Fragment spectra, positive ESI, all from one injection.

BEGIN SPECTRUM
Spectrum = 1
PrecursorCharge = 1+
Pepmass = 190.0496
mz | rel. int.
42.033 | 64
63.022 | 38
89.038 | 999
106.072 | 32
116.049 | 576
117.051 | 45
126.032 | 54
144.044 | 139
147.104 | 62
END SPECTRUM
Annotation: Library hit: Kynurenic acid; C10H7NO3; [M+H]+; O=C(O)c1cc(=O)c2ccccc2[nH]1. Compound class: Organoheterocyclic compounds > Quinolines and derivatives. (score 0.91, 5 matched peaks). Retention time: 1.3 min.
Fragment ions: 89.038 = C7H5+ loss of C3H3NO3; 116.049 = C8H6N+ loss of C2H2O3; 144.044 = C9H6NO+ loss of CH2O2

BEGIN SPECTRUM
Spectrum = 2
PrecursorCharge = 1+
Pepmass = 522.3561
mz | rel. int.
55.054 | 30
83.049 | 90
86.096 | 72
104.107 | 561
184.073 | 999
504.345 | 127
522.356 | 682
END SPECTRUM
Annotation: LPC 18:1, C26H52NO7P, [M+H]+; lysophosphatidylcholine by its class-specific fragments. Retention time: 2.6 min.
Fragment ions: 83.049 = C5H7O+; 86.096 = C5H12N+; 104.107 = C5H14NO+; 184.073 = C5H15NO4P+; 504.345 = C26H51NO6P+ loss of H2O; 522.356 = precursor

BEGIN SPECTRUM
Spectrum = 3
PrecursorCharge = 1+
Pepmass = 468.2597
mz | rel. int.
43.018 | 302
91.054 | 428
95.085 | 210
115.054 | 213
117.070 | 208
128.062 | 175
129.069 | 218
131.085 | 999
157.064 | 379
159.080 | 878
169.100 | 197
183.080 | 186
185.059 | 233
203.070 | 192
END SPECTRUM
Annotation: Ion C24H38NO8+, likely [M+NH4]+ of C24H34O8; structure open. Retention time: 2.3 min.
Fragment ions: 43.018 = C2H3O+; 91.054 = C7H7+; 95.085 = C7H11+; 115.054 = C9H7+; 117.070 = C9H9+; 128.062 = C10H8+•; 129.069 = C10H9+; 131.085 = C10H11+; 157.064 = C11H9O+; 159.080 = C11H11O+; 169.100 = C13H13+; 183.080 = C13H11O+; 185.059 = C12H9O2+; 203.070 = C12H11O3+

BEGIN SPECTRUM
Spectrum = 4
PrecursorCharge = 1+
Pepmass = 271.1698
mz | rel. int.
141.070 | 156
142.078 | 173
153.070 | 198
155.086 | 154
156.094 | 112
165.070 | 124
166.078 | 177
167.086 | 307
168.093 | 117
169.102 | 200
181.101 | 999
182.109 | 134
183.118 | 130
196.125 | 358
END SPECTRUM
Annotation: Ion formula probably C18H23O2+. Retention time: 1.9 min.
Fragment ions: 141.070 = C11H9+ loss of C7H14O2; 142.078 = C11H10+•; 153.070 = C12H9+ loss of C6H14O2; 155.086 = C12H11+ loss of C6H12O2; 156.094 = C12H12+•; 166.078 = C13H10+•; 167.086 = C13H11+ loss of C5H12O2; 168.093 = C13H12+•; 169.102 = C13H13+ loss of C5H10O2; 181.101 = C14H13+ loss of C4H10O2; 182.109 = C14H14+•; 196.125 = C15H16+•

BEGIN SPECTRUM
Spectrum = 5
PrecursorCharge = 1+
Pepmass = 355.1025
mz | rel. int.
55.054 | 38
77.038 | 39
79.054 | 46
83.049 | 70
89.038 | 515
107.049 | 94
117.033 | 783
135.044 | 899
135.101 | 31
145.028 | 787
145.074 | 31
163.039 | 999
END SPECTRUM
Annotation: Neutral formula C16H18O9 ([M+H]+); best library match Chlorogenic Acid, SMILES C1C(O)C(O)C(OC(=O)C=Cc2ccc(O)c(O)c2)CC1(O)C(=O)O. Alternative with the same formula: Cryptochlorogenic acid (O=C(C=Cc1ccc(O)c(O)c1)OC1C(O)CC(O)(C(=O)O)CC1O). Belongs to Organic oxygen compounds > Organooxygen compounds. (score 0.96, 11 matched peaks). Retention time: 1.1 min.
Fragment ions: 55.054 = C4H7+; 77.038 = C6H5+; 79.054 = C6H7+; 83.049 = C5H7O+; 89.038 = C7H5+; 107.049 = C7H7O+; 117.033 = C8H5O+; 135.044 = C8H7O2+; 145.028 = C9H5O2+; 163.039 = C9H7O3+ loss of C7H12O6

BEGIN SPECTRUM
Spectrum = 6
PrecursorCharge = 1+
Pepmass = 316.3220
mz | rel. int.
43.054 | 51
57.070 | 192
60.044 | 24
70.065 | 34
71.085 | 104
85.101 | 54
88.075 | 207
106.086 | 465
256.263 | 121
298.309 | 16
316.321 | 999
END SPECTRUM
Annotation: The ion is C19H42NO2+. Retention time: 1.7 min.
Fragment ions: 43.054 = C3H7+; 57.070 = C4H9+; 71.085 = C5H11+; 85.101 = C6H13+; 256.263 = C16H34NO+ loss of C3H8O; 316.321 = precursor

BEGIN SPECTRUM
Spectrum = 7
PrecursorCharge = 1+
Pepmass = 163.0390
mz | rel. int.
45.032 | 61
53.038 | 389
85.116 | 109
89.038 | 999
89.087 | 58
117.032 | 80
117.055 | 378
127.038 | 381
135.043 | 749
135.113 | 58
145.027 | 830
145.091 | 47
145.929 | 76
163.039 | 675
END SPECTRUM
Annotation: The ion is C9H7O3+. Possibly formed in the source. Retention time: 1.2 min.
Fragment ions: 89.038 = C7H5+ loss of C2H2O3; 135.043 = C8H7O2+ loss of CO; 145.027 = C9H5O2+ loss of H2O; 163.039 = precursor

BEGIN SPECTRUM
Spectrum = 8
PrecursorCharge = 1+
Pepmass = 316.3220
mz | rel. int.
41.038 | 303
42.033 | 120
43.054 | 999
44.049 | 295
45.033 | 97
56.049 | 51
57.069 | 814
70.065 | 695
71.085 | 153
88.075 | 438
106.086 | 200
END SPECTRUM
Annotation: Ion C19H42NO2+, likely [M+H]+ of C19H41NO2; structure open. Retention time: 1.8 min.
Structure candidates for C19H41NO2 [M+H]+, most likely first: 2-[2-hydroxyethyl(pentadecyl)amino]ethanol, CCCCCCCCCCCCCCCN(CCO)CCO: 44%; 2-[2-hydroxyethyl(13-methyltetradecyl)amino]ethanol, CC(C)CCCCCCCCCCCCN(CCO)CCO: 4%; not listed: 52%
Fragment ions: 41.038 = C3H5+; 43.054 = C3H7+; 44.049 = C2H6N+; 45.033 = C2H5O+; 56.049 = C3H6N+; 57.069 = C4H9+; 70.065 = C4H8N+; 71.085 = C5H11+; 88.075 = C4H10NO+; 106.086 = C4H12NO2+

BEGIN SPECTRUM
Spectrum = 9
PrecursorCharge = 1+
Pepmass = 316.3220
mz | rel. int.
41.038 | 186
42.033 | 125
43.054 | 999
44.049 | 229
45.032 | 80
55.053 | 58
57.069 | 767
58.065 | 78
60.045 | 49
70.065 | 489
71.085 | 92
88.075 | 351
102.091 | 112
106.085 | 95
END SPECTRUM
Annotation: Ion C19H42NO2+, likely [M+H]+ of C19H41NO2; structure open. Class: Organonitrogen compounds. Retention time: 1.9 min.
Structure candidates for C19H41NO2 [M+H]+, most likely first: 2-[2-hydroxyethyl(pentadecyl)amino]ethanol, CCCCCCCCCCCCCCCN(CCO)CCO: 44%; 2-[2-hydroxyethyl(13-methyltetradecyl)amino]ethanol, CC(C)CCCCCCCCCCCCN(CCO)CCO: 4%; not listed: 52%
Fragment ions: 41.038 = C3H5+; 42.033 = C2H4N+; 43.054 = C3H7+; 44.049 = C2H6N+; 45.032 = C2H5O+; 55.053 = C4H7+; 57.069 = C4H9+; 58.065 = C3H8N+; 60.045 = C2H6NO+; 70.065 = C4H8N+; 71.085 = C5H11+; 88.075 = C4H10NO+; 102.091 = C5H12NO+

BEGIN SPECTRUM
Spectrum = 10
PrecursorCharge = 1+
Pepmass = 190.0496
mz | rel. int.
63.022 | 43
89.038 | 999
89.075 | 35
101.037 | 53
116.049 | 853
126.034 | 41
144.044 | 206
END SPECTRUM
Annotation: Putatively Kynurenic acid (C10H7NO3, [M+H]+): c1cccc2[nH]c(C(=O)O)cc(=O)c12. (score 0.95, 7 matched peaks). Retention time: 1.3 min.
Fragment ions: 63.022 = C5H3+ loss of C5H5NO3; 89.038 = C7H5+ loss of C3H3NO3; 101.037 = C8H5+ loss of C2H3NO3; 116.049 = C8H6N+ loss of C2H2O3; 144.044 = C9H6NO+ loss of CH2O2

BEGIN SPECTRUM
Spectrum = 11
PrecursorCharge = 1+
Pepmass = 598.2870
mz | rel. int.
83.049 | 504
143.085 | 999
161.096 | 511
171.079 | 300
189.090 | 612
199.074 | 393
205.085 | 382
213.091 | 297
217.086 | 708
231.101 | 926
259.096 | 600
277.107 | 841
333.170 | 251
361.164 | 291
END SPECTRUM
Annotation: Ion C29H44NO12+, likely [M+NH4]+ of C29H40O12; structure open. Retention time: 2.6 min.
Structure candidates for C29H40O12 [M+NH4]+, most likely first: CC=C(C)C(=O)OC1C(C)=C2C(C1OC(C)=O)C(C)(OC(C)=O)CC(OC(=O)C(C)CC)C1(O)C2OC(=O)C1(C)O: 8%; CC=C(C)C(=O)OC1C(C)=C2C(C1OC(=O)CCCC)C(C)(OC(C)=O)CC(OC(C)=O)C1(O)C2OC(=O)C1(C)O: 5%; not listed: 87%
Fragment ions: 83.049 = C5H7O+; 143.085 = C11H11+; 161.096 = C11H13O+; 189.090 = C12H13O2+; 205.085 = C12H13O3+; 213.091 = C14H13O2+; 217.086 = C13H13O3+; 231.101 = C14H15O3+; 259.096 = C15H15O4+; 277.107 = C15H17O5+; 333.170 = C19H25O5+; 361.164 = C20H25O6+

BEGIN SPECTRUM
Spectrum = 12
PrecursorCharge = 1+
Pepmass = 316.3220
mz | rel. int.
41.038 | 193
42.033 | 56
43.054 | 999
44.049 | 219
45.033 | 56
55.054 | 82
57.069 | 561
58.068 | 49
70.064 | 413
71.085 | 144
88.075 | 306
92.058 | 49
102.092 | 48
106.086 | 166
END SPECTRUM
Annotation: Ion C19H42NO2+, likely [M+H]+ of C19H41NO2; structure open. Class: Organonitrogen compounds. Retention time: 1.9 min.
Structure candidates for C19H41NO2 [M+H]+, most likely first: 2-[2-hydroxyethyl(pentadecyl)amino]ethanol, CCCCCCCCCCCCCCCN(CCO)CCO: 44%; 2-[2-hydroxyethyl(13-methyltetradecyl)amino]ethanol, CC(C)CCCCCCCCCCCCN(CCO)CCO: 4%; not listed: 52%
Fragment ions: 41.038 = C3H5+; 42.033 = C2H4N+; 43.054 = C3H7+; 44.049 = C2H6N+; 45.033 = C2H5O+; 55.054 = C4H7+; 57.069 = C4H9+; 70.064 = C4H8N+; 71.085 = C5H11+; 88.075 = C4H10NO+; 102.092 = C5H12NO+; 106.086 = C4H12NO2+

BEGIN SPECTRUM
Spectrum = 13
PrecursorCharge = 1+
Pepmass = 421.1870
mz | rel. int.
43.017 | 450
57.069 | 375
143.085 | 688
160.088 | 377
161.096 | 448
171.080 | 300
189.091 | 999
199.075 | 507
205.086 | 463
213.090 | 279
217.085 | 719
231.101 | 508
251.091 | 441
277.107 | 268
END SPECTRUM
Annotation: Ion C22H29O8+, likely [M+H]+ of C22H28O8; structure open. Retention time: 2.6 min.
Fragment ions: 43.017 = C2H3O+; 57.069 = C4H9+; 143.085 = C11H11+; 160.088 = C11H12O+•; 161.096 = C11H13O+; 171.080 = C12H11O+; 189.091 = C12H13O2+; 199.075 = C13H11O2+; 205.086 = C12H13O3+; 213.090 = C14H13O2+; 217.085 = C13H13O3+; 231.101 = C14H15O3+ loss of C8H14O5; 251.091 = C13H15O5+ loss of C9H14O3; 277.107 = C15H17O5+ loss of C7H12O3

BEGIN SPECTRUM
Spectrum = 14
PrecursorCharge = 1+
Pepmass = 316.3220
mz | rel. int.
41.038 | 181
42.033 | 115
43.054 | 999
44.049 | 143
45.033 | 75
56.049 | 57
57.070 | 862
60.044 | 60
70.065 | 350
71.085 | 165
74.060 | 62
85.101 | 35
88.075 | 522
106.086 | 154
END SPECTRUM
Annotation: Ion C19H42NO2+, likely [M+H]+ of C19H41NO2; structure open. Class: Organonitrogen compounds. Retention time: 1.7 min.
Structure candidates for C19H41NO2 [M+H]+, most likely first: 2-[2-hydroxyethyl(pentadecyl)amino]ethanol, CCCCCCCCCCCCCCCN(CCO)CCO: 44%; 2-[2-hydroxyethyl(13-methyltetradecyl)amino]ethanol, CC(C)CCCCCCCCCCCCN(CCO)CCO: 4%; not listed: 52%
Fragment ions: 41.038 = C3H5+; 42.033 = C2H4N+; 43.054 = C3H7+; 44.049 = C2H6N+; 45.033 = C2H5O+; 56.049 = C3H6N+; 57.070 = C4H9+; 60.044 = C2H6NO+; 70.065 = C4H8N+; 71.085 = C5H11+; 74.060 = C3H8NO+; 88.075 = C4H10NO+; 106.086 = C4H12NO2+

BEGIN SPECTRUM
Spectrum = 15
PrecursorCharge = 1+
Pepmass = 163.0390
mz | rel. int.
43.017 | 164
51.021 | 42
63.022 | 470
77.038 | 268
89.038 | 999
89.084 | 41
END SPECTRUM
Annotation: The ion is C9H7O3+. Possibly formed in the source. Retention time: 1.2 min.
Fragment ions: 43.017 = C2H3O+ loss of C7H4O2; 63.022 = C5H3+ loss of C4H4O3; 77.038 = C6H5+ loss of C3H2O3; 89.038 = C7H5+ loss of C2H2O3

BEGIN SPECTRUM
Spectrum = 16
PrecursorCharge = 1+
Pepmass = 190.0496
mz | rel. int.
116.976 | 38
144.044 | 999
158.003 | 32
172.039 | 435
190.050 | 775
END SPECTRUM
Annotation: The ion is C10H8NO3+. Retention time: 1.2 min.
Fragment ions: 144.044 = C9H6NO+ loss of CH2O2; 172.039 = C10H6NO2+ loss of H2O; 190.050 = precursor

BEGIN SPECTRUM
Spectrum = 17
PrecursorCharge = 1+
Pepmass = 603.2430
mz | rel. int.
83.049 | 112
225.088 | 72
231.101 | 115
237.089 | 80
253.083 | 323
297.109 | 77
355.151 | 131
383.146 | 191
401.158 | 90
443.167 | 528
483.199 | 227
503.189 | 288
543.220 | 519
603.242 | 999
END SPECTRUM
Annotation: Ion C29H40NaO12+, likely [M+Na]+ of C29H40O12; structure open. Class: Carboxylic acids and derivatives. Retention time: 2.6 min.
Structure candidates for C29H40O12 [M+Na]+, most likely first: CC=C(C)C(=O)OC1C(C)=C2C(C1OC(=O)CCCC)C(C)(OC(C)=O)CC(OC(C)=O)C1(O)C2OC(=O)C1(C)O: 7%; CC=C(C)C(=O)OC1C(C)=C2C(C1OC(C)=O)C(C)(OC(C)=O)CC(OC(=O)C(C)CC)C1(O)C2OC(=O)C1(C)O: 3%; not listed: 90%
Fragment ions: 83.049 = C5H7O+; 225.088 = C13H14NaO2+; 231.101 = C14H15O3+; 237.089 = C14H14NaO2+; 253.083 = C14H14NaO3+; 297.109 = C16H18NaO4+; 355.151 = C19H24NaO5+; 543.220 = C27H36NaO10+ loss of C2H4O2; 603.242 = precursor

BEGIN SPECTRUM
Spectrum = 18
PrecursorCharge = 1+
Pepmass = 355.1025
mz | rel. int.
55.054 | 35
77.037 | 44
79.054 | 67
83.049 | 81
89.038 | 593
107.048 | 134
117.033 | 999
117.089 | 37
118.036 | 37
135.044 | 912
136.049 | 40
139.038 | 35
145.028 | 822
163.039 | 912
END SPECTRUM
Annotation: Level 2: Chlorogenic Acid | C16H18O9 | [M+H]+ | O=C(C=Cc1ccc(O)c(O)c1)OC1CC(O)(C(=O)O)CC(O)C1O Ambiguous: Cryptochlorogenic acid (O=C(C=Cc1ccc(O)c(O)c1)OC1C(O)CC(O)(C(=O)O)CC1O) fits too. Compound class: Organic oxygen compounds > Organooxygen compounds. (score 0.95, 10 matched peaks). Retention time: 1.2 min.
Fragment ions: 55.054 = C4H7+; 77.037 = C6H5+; 79.054 = C6H7+; 83.049 = C5H7O+; 89.038 = C7H5+; 107.048 = C7H7O+; 117.033 = C8H5O+; 135.044 = C8H7O2+; 145.028 = C9H5O2+; 163.039 = C9H7O3+ loss of C7H12O6

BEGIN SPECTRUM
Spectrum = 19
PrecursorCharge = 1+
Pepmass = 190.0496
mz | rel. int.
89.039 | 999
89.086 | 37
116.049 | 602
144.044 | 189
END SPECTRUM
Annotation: Level 2: Kynurenic acid | C10H7NO3 | [M+H]+ | O=C(O)c1cc(=O)c2ccccc2[nH]1. Retention time: 1.2 min.
Fragment ions: 89.039 = C7H5+ loss of C3H3NO3; 116.049 = C8H6N+ loss of C2H2O3; 144.044 = C9H6NO+ loss of CH2O2

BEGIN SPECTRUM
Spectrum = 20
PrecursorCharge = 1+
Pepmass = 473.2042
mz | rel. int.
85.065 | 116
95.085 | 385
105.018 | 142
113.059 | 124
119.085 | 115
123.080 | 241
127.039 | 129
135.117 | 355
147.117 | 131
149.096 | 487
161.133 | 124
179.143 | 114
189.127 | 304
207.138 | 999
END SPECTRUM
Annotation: The ion is C22H33O11+. Retention time: 1.4 min.
Fragment ions: 85.065 = C5H9O+; 95.085 = C7H11+; 105.018 = C3H5O4+; 113.059 = C6H9O2+; 119.085 = C9H11+; 123.080 = C8H11O+; 127.039 = C6H7O3+; 135.117 = C10H15+; 147.117 = C11H15+; 149.096 = C10H13O+; 161.133 = C12H17+; 179.143 = C12H19O+; 189.127 = C13H17O+; 207.138 = C13H19O2+

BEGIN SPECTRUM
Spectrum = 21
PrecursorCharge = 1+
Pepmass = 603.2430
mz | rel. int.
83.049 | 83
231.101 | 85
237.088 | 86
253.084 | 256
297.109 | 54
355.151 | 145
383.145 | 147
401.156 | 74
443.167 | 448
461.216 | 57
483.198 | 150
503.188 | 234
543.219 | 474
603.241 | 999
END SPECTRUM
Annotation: Ion C29H40NaO12+, likely [M+Na]+ of C29H40O12; structure open. Class: Carboxylic acids and derivatives. Retention time: 2.6 min.
Structure candidates for C29H40O12 [M+Na]+, most likely first: CC=C(C)C(=O)OC1C(C)=C2C(C1OC(=O)CCCC)C(C)(OC(C)=O)CC(OC(C)=O)C1(O)C2OC(=O)C1(C)O: 7%; CC=C(C)C(=O)OC1C(C)=C2C(C1OC(C)=O)C(C)(OC(C)=O)CC(OC(=O)C(C)CC)C1(O)C2OC(=O)C1(C)O: 3%; not listed: 90%
Fragment ions: 83.049 = C5H7O+; 231.101 = C14H15O3+; 237.088 = C14H14NaO2+; 253.084 = C14H14NaO3+; 297.109 = C16H18NaO4+; 355.151 = C19H24NaO5+; 383.145 = C20H24NaO6+; 401.156 = C20H26NaO7+; 543.219 = C27H36NaO10+ loss of C2H4O2; 603.241 = precursor

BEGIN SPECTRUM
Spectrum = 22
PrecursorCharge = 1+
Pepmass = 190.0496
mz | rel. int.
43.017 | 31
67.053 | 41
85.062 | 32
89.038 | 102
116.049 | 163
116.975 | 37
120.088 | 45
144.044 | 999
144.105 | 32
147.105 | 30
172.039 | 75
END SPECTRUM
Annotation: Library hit: Kynurenic acid; C10H7NO3; [M+H]+; O=C(O)c1cc(=O)c2ccccc2[nH]1. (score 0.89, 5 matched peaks). Retention time: 1.3 min.
Fragment ions: 89.038 = C7H5+ loss of C3H3NO3; 116.049 = C8H6N+ loss of C2H2O3; 144.044 = C9H6NO+ loss of CH2O2; 172.039 = C10H6NO2+ loss of H2O

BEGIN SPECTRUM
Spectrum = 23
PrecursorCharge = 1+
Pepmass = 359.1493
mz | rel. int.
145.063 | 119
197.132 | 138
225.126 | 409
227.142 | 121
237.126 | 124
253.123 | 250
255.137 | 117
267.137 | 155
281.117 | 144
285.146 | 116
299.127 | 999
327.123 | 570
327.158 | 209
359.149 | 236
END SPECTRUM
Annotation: Ion C20H23O6+, likely [M+H]+ of C20H22O6; structure open. Retention time: 2.3 min.
Structure candidates for C20H22O6 [M+H]+, most likely first: C=C1CC23CC1CCC2C12OC(=O)C(C)(C4OC4C1=O)C2C3C(=O)OC: 15%; not listed: 85%
Fragment ions: 197.132 = C15H17+ loss of C5H6O6; 225.126 = C16H17O+ loss of C4H6O5; 227.142 = C16H19O+ loss of C4H4O5; 237.126 = C17H17O+ loss of C3H6O5; 253.123 = C17H17O2+ loss of C3H6O4; 255.137 = C17H19O2+ loss of C3H4O4; 267.137 = C18H19O2+ loss of C2H4O4; 281.117 = C18H17O3+ loss of C2H6O3; 299.127 = C18H19O4+ loss of C2H4O2; 327.123 = C19H19O5+ loss of CH4O; 359.149 = precursor

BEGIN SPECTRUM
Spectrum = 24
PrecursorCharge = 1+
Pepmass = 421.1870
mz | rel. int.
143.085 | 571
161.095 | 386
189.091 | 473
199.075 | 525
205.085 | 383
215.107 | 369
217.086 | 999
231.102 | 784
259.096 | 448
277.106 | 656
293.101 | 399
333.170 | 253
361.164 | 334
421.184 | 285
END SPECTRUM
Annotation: Ion C22H29O8+, likely [M+H]+ of C22H28O8; structure open. Retention time: 2.6 min.
Fragment ions: 143.085 = C11H11+; 161.095 = C11H13O+; 189.091 = C12H13O2+; 199.075 = C13H11O2+; 205.085 = C12H13O3+; 215.107 = C14H15O2+; 217.086 = C13H13O3+; 231.102 = C14H15O3+ loss of C8H14O5; 259.096 = C15H15O4+ loss of C7H14O4; 277.106 = C15H17O5+ loss of C7H12O3; 293.101 = C15H17O6+ loss of C7H12O2; 333.170 = C19H25O5+ loss of C3H4O3; 361.164 = C20H25O6+ loss of C2H4O2; 421.184 = precursor

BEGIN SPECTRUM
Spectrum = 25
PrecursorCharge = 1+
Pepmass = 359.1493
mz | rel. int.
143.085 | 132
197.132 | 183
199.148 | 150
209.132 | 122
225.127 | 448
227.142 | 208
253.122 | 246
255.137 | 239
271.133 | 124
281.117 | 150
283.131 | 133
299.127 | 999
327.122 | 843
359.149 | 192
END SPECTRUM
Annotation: Ion C20H23O6+, likely [M+H]+ of C20H22O6; structure open. Retention time: 2.3 min.
Structure candidates for C20H22O6 [M+H]+, most likely first: C=C1CC23CC1CCC2C12OC(=O)C(C)(C4OC4C1=O)C2C3C(=O)OC: 15%; not listed: 85%
Fragment ions: 143.085 = C11H11+; 197.132 = C15H17+ loss of C5H6O6; 199.148 = C15H19+ loss of C5H4O6; 209.132 = C16H17+ loss of C4H6O6; 225.127 = C16H17O+ loss of C4H6O5; 227.142 = C16H19O+ loss of C4H4O5; 253.122 = C17H17O2+ loss of C3H6O4; 255.137 = C17H19O2+ loss of C3H4O4; 271.133 = C17H19O3+ loss of C3H4O3; 281.117 = C18H17O3+ loss of C2H6O3; 283.131 = C18H19O3+ loss of C2H4O3; 299.127 = C18H19O4+ loss of C2H4O2; 327.122 = C19H19O5+ loss of CH4O; 359.149 = precursor

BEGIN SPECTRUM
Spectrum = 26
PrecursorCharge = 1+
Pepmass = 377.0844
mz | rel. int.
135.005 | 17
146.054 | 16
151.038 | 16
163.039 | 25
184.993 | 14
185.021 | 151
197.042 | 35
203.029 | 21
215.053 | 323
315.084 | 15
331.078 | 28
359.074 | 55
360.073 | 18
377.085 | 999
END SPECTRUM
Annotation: Tentative: Chlorogenic Acid (C16H18O9, [M+Na]+), O=C(C=Cc1ccc(O)c(O)c1)OC1CC(O)(C(=O)O)CC(O)C1O, or a close isomer. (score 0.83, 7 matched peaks). Retention time: 1.1 min.
Fragment ions: 163.039 = C9H7O3+; 185.021 = C9H6NaO3+ loss of C7H12O6; 197.042 = C7H10NaO5+ loss of C9H8O4; 215.053 = C7H12NaO6+ loss of C9H6O3; 331.078 = C15H16NaO7+ loss of CH2O2; 359.074 = C16H16NaO8+ loss of H2O; 377.085 = precursor

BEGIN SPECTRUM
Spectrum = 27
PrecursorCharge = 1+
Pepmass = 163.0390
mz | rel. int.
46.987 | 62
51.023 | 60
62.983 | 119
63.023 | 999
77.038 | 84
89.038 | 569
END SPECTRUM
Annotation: The ion is C9H7O3+. Possibly formed in the source. Retention time: 1.1 min.
Fragment ions: 51.023 = C4H3+ loss of C5H4O3; 63.023 = C5H3+ loss of C4H4O3; 77.038 = C6H5+ loss of C3H2O3; 89.038 = C7H5+ loss of C2H2O3

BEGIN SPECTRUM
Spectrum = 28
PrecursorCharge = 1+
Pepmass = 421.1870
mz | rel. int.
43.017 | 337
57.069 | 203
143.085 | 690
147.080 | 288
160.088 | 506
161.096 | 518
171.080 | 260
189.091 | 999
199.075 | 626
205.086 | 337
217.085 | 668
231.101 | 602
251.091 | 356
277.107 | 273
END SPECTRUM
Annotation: Ion C22H29O8+, likely [M+H]+ of C22H28O8; structure open. Retention time: 2.6 min.
Fragment ions: 43.017 = C2H3O+; 57.069 = C4H9+; 143.085 = C11H11+; 147.080 = C10H11O+; 160.088 = C11H12O+•; 161.096 = C11H13O+; 171.080 = C12H11O+; 189.091 = C12H13O2+; 199.075 = C13H11O2+; 205.086 = C12H13O3+; 217.085 = C13H13O3+; 231.101 = C14H15O3+ loss of C8H14O5; 251.091 = C13H15O5+ loss of C9H14O3; 277.107 = C15H17O5+ loss of C7H12O3

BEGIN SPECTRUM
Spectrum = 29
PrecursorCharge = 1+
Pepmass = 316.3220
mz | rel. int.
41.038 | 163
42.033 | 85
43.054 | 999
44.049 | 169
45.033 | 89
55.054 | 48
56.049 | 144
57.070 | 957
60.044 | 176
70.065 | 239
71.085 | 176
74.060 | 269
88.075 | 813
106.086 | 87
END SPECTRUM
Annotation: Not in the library, but it fragments like 2,2'-(Tetradecylimino)diethanol (CCCCCCCCCCCCCCN(CCO)CCO) offset by +14.0157 = +CH2. Formula C19H41NO2, [M+H]+. Most simply one more CH2 (methylated form or homolog), position undetermined. Treat the relationship as a lead only. Retention time: 1.7 min.
Fragment ions: 41.038 = C3H5+; 42.033 = C2H4N+; 43.054 = C3H7+; 44.049 = C2H6N+; 45.033 = C2H5O+; 55.054 = C4H7+; 56.049 = C3H6N+; 57.070 = C4H9+; 60.044 = C2H6NO+; 70.065 = C4H8N+; 71.085 = C5H11+; 74.060 = C3H8NO+; 88.075 = C4H10NO+; 106.086 = C4H12NO2+

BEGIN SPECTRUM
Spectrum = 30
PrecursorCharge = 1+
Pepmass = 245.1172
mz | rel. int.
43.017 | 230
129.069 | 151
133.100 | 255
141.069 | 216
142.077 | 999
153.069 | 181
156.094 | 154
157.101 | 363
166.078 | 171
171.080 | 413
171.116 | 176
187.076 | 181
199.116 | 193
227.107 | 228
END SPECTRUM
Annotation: The ion is C15H17O3+. Retention time: 1.6 min.
Fragment ions: 43.017 = C2H3O+; 129.069 = C10H9+ loss of C5H8O3; 133.100 = C10H13+ loss of C5H4O3; 141.069 = C11H9+ loss of C4H8O3; 142.077 = C11H10+•; 153.069 = C12H9+ loss of C3H8O3; 157.101 = C12H13+ loss of C3H4O3; 166.078 = C13H10+•; 171.080 = C12H11O+ loss of C3H6O2; 171.116 = C13H15+ loss of C2H2O3; 227.107 = C15H15O2+ loss of H2O

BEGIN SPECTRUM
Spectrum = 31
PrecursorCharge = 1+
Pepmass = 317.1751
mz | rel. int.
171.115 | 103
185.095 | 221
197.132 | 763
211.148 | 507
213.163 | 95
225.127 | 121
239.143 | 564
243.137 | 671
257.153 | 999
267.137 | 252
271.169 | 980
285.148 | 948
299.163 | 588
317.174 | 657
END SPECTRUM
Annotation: The ion is C19H25O4+. Retention time: 2.7 min.
Fragment ions: 171.115 = C13H15+ loss of C6H10O4; 185.095 = C13H13O+ loss of C6H12O3; 197.132 = C15H17+ loss of C4H8O4; 211.148 = C16H19+ loss of C3H6O4; 213.163 = C16H21+ loss of C3H4O4; 225.127 = C16H17O+ loss of C3H8O3; 239.143 = C17H19O+ loss of C2H6O3; 243.137 = C16H19O2+ loss of C3H6O2; 257.153 = C17H21O2+ loss of C2H4O2; 267.137 = C18H19O2+ loss of CH6O2; 271.169 = C18H23O2+ loss of CH2O2; 285.148 = C18H21O3+ loss of CH4O; 299.163 = C19H23O3+ loss of H2O; 317.174 = precursor

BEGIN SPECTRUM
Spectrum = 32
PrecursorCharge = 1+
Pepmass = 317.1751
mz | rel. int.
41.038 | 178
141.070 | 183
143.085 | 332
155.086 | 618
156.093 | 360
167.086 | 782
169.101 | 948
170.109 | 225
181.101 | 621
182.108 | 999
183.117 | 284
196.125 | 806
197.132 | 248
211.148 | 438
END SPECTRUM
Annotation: The ion is C19H25O4+. Retention time: 2.0 min.
Fragment ions: 41.038 = C3H5+; 141.070 = C11H9+ loss of C8H16O4; 143.085 = C11H11+ loss of C8H14O4; 155.086 = C12H11+ loss of C7H14O4; 156.093 = C12H12+•; 167.086 = C13H11+ loss of C6H14O4; 169.101 = C13H13+ loss of C6H12O4; 170.109 = C13H14+•; 181.101 = C14H13+ loss of C5H12O4; 182.108 = C14H14+•; 183.117 = C14H15+ loss of C5H10O4; 196.125 = C15H16+•; 197.132 = C15H17+ loss of C4H8O4; 211.148 = C16H19+ loss of C3H6O4

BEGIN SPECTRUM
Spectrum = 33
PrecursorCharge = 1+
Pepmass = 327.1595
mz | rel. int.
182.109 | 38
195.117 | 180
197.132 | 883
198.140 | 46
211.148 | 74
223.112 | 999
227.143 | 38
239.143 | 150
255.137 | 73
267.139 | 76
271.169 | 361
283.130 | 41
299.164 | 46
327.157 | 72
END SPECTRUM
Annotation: Ion formula probably C20H23O4+. Retention time: 2.5 min.
Fragment ions: 195.117 = C15H15+ loss of C5H8O4; 197.132 = C15H17+ loss of C5H6O4; 211.148 = C16H19+ loss of C4H4O4; 223.112 = C16H15O+ loss of C4H8O3; 239.143 = C17H19O+ loss of C3H4O3; 255.137 = C17H19O2+ loss of C3H4O2; 267.139 = C18H19O2+ loss of C2H4O2; 271.169 = C18H23O2+ loss of C2O2; 299.164 = C19H23O3+ loss of CO; 327.157 = precursor

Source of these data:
Organism: Thapsia garganica
Preparation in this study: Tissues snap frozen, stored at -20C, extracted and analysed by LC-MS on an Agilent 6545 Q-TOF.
Dataset: Thapsia Chemical Defense
